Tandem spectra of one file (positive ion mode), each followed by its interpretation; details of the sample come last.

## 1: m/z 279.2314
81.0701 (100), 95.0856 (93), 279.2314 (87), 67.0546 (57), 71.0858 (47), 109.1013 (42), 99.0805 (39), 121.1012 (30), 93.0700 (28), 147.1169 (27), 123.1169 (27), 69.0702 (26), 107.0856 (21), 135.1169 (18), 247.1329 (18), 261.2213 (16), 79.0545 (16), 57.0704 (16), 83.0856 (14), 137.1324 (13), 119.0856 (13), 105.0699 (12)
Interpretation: The ion is C18H31O2+. Class: Fatty Acyls. Estimated probability 1.00. RT 251 s.

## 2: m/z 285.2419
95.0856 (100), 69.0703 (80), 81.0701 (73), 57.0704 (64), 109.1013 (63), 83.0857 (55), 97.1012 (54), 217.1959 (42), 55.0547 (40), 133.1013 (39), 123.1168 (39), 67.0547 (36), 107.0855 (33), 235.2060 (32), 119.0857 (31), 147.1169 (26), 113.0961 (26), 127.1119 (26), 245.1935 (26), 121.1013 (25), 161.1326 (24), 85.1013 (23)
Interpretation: Level 3: related to the [M+H]+ ion of Methyl 12-hydroxyoctadecanoate, CCCCCCC(O)CCCCCCCCCCC(=O)OC, with -C2H6 (-30.0470 Da). 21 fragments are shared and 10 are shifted. Formula C17H32O3, [M+H]+. The link is tentative. RT 250 s.

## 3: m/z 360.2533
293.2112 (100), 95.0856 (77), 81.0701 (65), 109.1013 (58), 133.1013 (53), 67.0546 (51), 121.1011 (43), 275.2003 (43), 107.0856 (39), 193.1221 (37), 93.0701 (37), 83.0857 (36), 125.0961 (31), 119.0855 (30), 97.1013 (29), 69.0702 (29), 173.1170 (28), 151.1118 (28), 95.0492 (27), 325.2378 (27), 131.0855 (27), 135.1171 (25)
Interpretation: The ion is C22H34NO3+. Estimated probability 0.95. RT 250 s.

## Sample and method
Source given for the study: environmental samples
MS platform: Q Exactive
Preparation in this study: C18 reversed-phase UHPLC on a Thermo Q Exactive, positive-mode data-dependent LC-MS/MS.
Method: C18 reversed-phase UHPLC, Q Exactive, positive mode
Title: EMP 500 Metabolomics
Repository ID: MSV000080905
